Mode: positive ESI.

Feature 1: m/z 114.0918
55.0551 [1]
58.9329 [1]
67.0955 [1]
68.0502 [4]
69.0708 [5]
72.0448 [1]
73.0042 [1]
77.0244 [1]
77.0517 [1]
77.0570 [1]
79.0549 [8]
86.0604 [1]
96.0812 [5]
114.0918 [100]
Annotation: Composition C6H12NO+; not identified further. Confidence 1.00. Eluted at 1098 s.
Assigned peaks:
m/z 114.0918 precursor
m/z 96.0812 C6H10N+ loss of H2O
m/z 86.0604 C4H8NO+ loss of C2H4
m/z 79.0549 C6H7+ loss of H2O + NH3
m/z 72.0448 C3H6NO+ loss of C3H6
m/z 69.0708 C5H9+ loss of CH3NO
m/z 68.0502 C4H6N+ loss of C2H6O
m/z 55.0551 C4H7+ loss of C2H5NO

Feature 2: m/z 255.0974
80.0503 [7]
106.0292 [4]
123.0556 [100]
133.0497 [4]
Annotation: Putatively Nicotinamide riboside (C11H15N2O5, [M]+): NC(=O)c1ccc[n+](C2OC(CO)C(O)C2O)c1. Eluted at 1137 s.
Assigned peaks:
m/z 133.0497 C5H9O4+ (piece *C1OC(CO)C(O)C1O)
m/z 123.0556 C6H7N2O+

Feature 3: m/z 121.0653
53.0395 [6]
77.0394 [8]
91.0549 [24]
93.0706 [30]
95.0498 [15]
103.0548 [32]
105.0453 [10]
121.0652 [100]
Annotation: Composition C8H9O+; not identified further. Confidence 1.00. Eluted at 1052 s.
Assigned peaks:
m/z 121.0652 precursor
m/z 103.0548 C8H7+ loss of H2O
m/z 95.0498 C6H7O+ loss of C2H2
m/z 93.0706 C7H9+ loss of CO
m/z 91.0549 C7H7+ loss of CH2O
m/z 77.0394 C6H5+ loss of C2H4O
m/z 53.0395 C4H5+ loss of C4H4O

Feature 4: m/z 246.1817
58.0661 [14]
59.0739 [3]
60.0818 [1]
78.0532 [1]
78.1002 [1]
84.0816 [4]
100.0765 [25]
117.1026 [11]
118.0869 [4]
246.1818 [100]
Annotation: Composition C11H24N3O3+; not identified further. Confidence 1.00. Eluted at 1120 s.
Structure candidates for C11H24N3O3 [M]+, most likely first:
C[N+](C)(C)CC(=O)NCCCCC(N)C(=O)O, p=0.22
C[N+](C)(C)CC(=O)NC(CCCCN)C(=O)O (in silico), p=0.12
none of these, p=0.66
Assigned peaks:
m/z 246.1818 precursor
m/z 118.0869 C5H12NO2+
m/z 117.1026 C5H13N2O+
m/z 100.0765 C5H10NO+
m/z 84.0816 C5H10N+
m/z 60.0818 C3H10N+
m/z 58.0661 C3H8N+

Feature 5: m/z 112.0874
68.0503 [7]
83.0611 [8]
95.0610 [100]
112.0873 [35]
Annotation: [M+H]+ of C5H9N3: Histamine, NCCc1c[nH]cn1, or an isomer much like it. Confidence 0.93. Eluted at 1162 s.
Structure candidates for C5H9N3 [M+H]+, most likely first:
Histamine, NCCc1c[nH]cn1, p=0.48
none of these, p=0.52
Assigned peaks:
m/z 112.0873 precursor
m/z 95.0610 C5H7N2+ loss of NH3
m/z 83.0611 C4H7N2+ loss of CH3N
m/z 68.0503 C4H6N+ loss of CH4N2

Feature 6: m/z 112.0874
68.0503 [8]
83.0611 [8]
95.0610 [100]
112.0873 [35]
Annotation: [M+H]+ of C5H9N3: Histamine, NCCc1c[nH]cn1, or an isomer much like it. Confidence 0.93. Eluted at 1238 s.
Structure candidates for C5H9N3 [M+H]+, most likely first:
Histamine, NCCc1c[nH]cn1, p=0.48
none of these, p=0.52
Assigned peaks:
m/z 112.0873 precursor
m/z 95.0610 C5H7N2+ loss of NH3
m/z 83.0611 C4H7N2+ loss of CH3N
m/z 68.0503 C4H6N+ loss of CH4N2

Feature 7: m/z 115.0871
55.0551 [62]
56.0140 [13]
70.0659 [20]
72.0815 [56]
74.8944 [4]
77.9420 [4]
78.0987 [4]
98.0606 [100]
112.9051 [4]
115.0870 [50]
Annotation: Ion C5H11N2O+, likely [M+H]+ of C5H10N2O; structure open. Confidence 0.91. Eluted at 1148 s.
Structure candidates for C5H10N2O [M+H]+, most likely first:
pyrrolidine-1-carboxamide, NC(=O)N1CCCC1, p=0.43
1,3-diazepan-2-one, O=C1NCCCCN1, p=0.04
none of these, p=0.53
Assigned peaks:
m/z 115.0870 precursor
m/z 98.0606 C5H8NO+ loss of NH3
m/z 72.0815 C4H10N+ loss of HNCO
m/z 70.0659 C4H8N+ loss of CH3NO
m/z 56.0140 C2H2NO+ loss of C3H9N
m/z 55.0551 C4H7+ loss of CH4N2O

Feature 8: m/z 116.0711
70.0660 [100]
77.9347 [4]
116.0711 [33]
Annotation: Ion C5H10NO2+, likely [M+H]+ of C5H9NO2; structure open. Confidence 0.95. Eluted at 1034 s.
Structure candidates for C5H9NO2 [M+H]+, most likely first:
Proline, O=C(O)C1CCCN1, p=0.45
Allylglycine, C=CCC(N)C(=O)O, p=0.03
none of these, p=0.52
Assigned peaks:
m/z 116.0711 precursor
m/z 70.0660 C4H8N+ loss of CH2O2

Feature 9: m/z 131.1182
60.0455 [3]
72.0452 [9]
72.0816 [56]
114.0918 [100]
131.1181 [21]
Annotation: Ion C6H15N2O+, likely [M+H]+ of C6H14N2O; structure open. Confidence 1.00. Eluted at 1006 s.
Structure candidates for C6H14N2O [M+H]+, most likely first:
N-acetylputrescine, CC(=O)NCCCCN, p=0.50
none of these, p=0.50
Assigned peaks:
m/z 131.1181 precursor
m/z 114.0918 C6H12NO+ loss of NH3
m/z 72.0816 C4H10N+ loss of C2H5NO
m/z 72.0452 C3H6NO+ loss of C3H9N

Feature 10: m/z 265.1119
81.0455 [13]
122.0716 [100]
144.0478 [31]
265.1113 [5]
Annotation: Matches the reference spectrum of Thiamine. Formula C12H17N4OS, ion [M]+, structure Cc1ncc(C[n+]2csc(CCO)c2C)c(=N)[nH]1. Eluted at 975 s.
Assigned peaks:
m/z 265.1113 precursor
m/z 144.0478 C6H10NOS+
m/z 122.0716 C6H8N3+ (piece *Cc1cnc(C)[nH]c1=N)
m/z 81.0455 C4H5N2+

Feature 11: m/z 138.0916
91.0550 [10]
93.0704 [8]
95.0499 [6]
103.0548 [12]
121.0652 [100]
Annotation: Composition C8H12NO+; not identified further. Likely class: Benzene and substituted derivatives. Confidence 1.00. Eluted at 1052 s.
Assigned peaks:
m/z 121.0652 C8H9O+ loss of NH3
m/z 103.0548 C8H7+ loss of H2O + NH3
m/z 95.0499 C6H7O+ loss of C2H5N
m/z 93.0704 C7H9+ loss of CH3NO
m/z 91.0550 C7H7+ loss of CH5NO

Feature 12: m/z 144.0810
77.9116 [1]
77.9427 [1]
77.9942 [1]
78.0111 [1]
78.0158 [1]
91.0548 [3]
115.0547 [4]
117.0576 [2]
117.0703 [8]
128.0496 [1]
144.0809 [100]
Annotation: Composition C10H10N+; not identified further. Confidence 1.00. Eluted at 1379 s.
Assigned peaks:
m/z 144.0809 precursor
m/z 128.0496 C9H6N+ loss of CH4
m/z 117.0703 C9H9+ loss of HCN
m/z 117.0576 C8H7N+•
m/z 115.0547 C9H7+ loss of CH3N
m/z 91.0548 C7H7+ loss of C3H3N

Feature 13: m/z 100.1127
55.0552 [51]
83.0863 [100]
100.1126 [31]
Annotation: Composition C6H14N+; not identified further. Confidence 1.00. Eluted at 1256 s.
Assigned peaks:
m/z 100.1126 precursor
m/z 83.0863 C6H11+ loss of NH3
m/z 55.0552 C4H7+ loss of C2H7N

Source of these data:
Sample origin: Homo sapiens
Mass spectrometer: Thermo Q Exactive HF hybrid Orbitrap
Study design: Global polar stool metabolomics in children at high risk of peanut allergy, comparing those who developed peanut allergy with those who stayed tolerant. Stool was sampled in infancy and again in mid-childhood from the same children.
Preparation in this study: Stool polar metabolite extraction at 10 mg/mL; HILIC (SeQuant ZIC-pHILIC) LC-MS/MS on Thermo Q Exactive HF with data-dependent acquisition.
Run details: clinical group: peanut allergic; material: feces; time: infancy; allergic infant: Allergic infant
Dataset: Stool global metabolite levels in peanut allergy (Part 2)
